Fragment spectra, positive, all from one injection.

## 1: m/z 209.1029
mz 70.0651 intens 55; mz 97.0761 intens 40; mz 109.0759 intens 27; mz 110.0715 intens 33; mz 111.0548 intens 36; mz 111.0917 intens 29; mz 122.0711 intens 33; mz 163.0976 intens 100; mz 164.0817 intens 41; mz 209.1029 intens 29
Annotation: The ion is C9H13N4O2+. (p = 0.99). Observed at 5.1 min.
Possible structures for C9H14N4O3 [M+H-H2O]+ (probability): Carnosine, NCCC(=O)NC(Cc1cnc[nH]1)C(=O)O (0.22) | something else (0.78)
Peak formulas, by exact mass: m/z 70.0651 C4H8N+ | m/z 97.0761 C5H9N2+ | m/z 109.0759 C6H9N2+ | m/z 110.0715 C5H8N3+ loss of C4H5NO2 | m/z 111.0548 C5H7N2O+ loss of C4H6N2O | m/z 111.0917 C6H11N2+ loss of C3H2N2O2 | m/z 122.0711 C6H8N3+ loss of C3H5NO2 | m/z 163.0976 C8H11N4+ loss of CH2O2 | m/z 164.0817 C8H10N3O+ loss of CH3NO | m/z 209.1029 C9H13N4O2+ (precursor)

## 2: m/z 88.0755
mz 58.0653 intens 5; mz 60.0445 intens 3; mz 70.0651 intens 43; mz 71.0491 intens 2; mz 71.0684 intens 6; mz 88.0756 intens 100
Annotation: C4H10NO+; most likely C4H9NO as [M+H]+. No structure assigned. (p = 0.98). Observed at 5.1 min.
Possible structures for C4H9NO [M+H]+ (probability): 2-(1-Aziridinyl)ethanol, OCCN1CC1 (0.09) | pyrrolidin-3-ol, OC1CCNC1 (0.04) | something else (0.87)
Peak formulas, by exact mass: m/z 58.0653 C3H8N+ loss of CH2O | m/z 60.0445 C2H6NO+ loss of C2H4 | m/z 70.0651 C4H8N+ loss of H2O | m/z 71.0491 C4H7O+ loss of NH3 | m/z 88.0756 C4H10NO+ (precursor)

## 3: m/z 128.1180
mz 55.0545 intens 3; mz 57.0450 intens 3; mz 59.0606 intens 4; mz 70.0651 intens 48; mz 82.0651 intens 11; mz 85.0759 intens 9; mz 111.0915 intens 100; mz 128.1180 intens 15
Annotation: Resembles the [M+H]+ spectrum of 1-Methylhistamine (Cn1cnc(CCN)c1, m/z 126.1026); the precursor differs by +H2. So [M+H]+ of C6H13N3. The scaffold is a hypothesis. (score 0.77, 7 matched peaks). Observed at 5.1 min.
Peak formulas, by exact mass: m/z 55.0545 C4H7+ loss of C2H7N3 | m/z 70.0651 C4H8N+ loss of C2H6N2 | m/z 82.0651 C5H8N+ loss of CH6N2 | m/z 111.0915 C6H11N2+ loss of NH3 | m/z 128.1180 C6H14N3+ (precursor)

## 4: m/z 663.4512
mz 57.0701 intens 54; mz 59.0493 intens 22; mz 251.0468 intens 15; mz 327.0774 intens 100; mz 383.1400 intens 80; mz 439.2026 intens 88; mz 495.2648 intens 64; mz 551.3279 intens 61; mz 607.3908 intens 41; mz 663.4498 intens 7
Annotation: Not annotated. Observed at 5.1 min.

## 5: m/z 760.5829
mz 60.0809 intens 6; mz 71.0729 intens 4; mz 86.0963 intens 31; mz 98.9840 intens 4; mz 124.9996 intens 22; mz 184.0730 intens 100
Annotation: PC 34:1, C42H82NO8P, [M+H]+; phosphatidylcholine by its class-specific fragments. Observed at 5.1 min.
Peak formulas, by exact mass: m/z 60.0809 C3H10N+ | m/z 86.0963 C5H12N+ | m/z 124.9996 C2H6O4P+ | m/z 184.0730 C5H15NO4P+

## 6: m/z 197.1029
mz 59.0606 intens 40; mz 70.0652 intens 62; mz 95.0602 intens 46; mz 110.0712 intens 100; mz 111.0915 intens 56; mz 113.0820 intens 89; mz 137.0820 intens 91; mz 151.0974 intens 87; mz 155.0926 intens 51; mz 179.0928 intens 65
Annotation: Ion formula probably C8H13N4O2+. (p = 0.77). Observed at 5.2 min.
Peak formulas, by exact mass: m/z 59.0606 C2H7N2+ | m/z 70.0652 C4H8N+ | m/z 95.0602 C5H7N2+ | m/z 110.0712 C5H8N3+ loss of C3H5NO2 | m/z 111.0915 C6H11N2+ loss of C2H2N2O2 | m/z 113.0820 C4H9N4+ loss of C4H4O2 | m/z 137.0820 C6H9N4+ loss of C2H4O2 | m/z 151.0974 C7H11N4+ loss of CH2O2 | m/z 155.0926 C6H11N4O+ loss of C2H2O | m/z 179.0928 C8H11N4O+ loss of H2O

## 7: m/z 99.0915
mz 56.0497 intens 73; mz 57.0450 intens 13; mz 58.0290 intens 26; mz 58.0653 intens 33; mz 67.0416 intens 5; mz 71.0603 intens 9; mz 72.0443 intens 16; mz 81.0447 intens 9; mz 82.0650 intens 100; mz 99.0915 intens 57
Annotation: The ion is C5H11N2+. (p = 0.99). Observed at 5.2 min.
Peak formulas, by exact mass: m/z 56.0497 C3H6N+ loss of C2H5N | m/z 57.0450 C2H5N2+ loss of C3H6 | m/z 58.0653 C3H8N+ loss of C2H3N | m/z 71.0603 C3H7N2+ loss of C2H4 | m/z 82.0650 C5H8N+ loss of NH3 | m/z 99.0915 C5H11N2+ (precursor)

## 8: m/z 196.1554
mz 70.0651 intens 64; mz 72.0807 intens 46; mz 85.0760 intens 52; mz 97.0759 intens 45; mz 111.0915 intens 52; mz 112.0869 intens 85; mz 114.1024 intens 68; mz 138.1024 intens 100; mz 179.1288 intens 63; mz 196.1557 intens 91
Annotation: The ion is C9H18N5+. (p = 0.98). Observed at 5.2 min.
Peak formulas, by exact mass: m/z 70.0651 C4H8N+ | m/z 72.0807 C4H10N+ | m/z 85.0760 C4H9N2+ | m/z 97.0759 C5H9N2+ loss of C4H9N3 | m/z 111.0915 C6H11N2+ loss of C3H7N3 | m/z 112.0869 C5H10N3+ loss of C4H8N2 | m/z 114.1024 C5H12N3+ loss of C4H6N2 | m/z 138.1024 C7H12N3+ loss of C2H6N2 | m/z 179.1288 C9H15N4+ loss of NH3 | m/z 196.1557 C9H18N5+ (precursor)

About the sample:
Organism: Mus musculus
Acquired on: Q Exactive
Preparation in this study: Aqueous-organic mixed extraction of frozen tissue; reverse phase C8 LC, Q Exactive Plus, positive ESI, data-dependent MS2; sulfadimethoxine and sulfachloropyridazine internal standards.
Material: colon contents
Time: 89 days post infection
Method: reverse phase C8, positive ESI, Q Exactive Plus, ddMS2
Treatment: uninfected control
Dataset: Mice GIMap Large-Intestine Positive
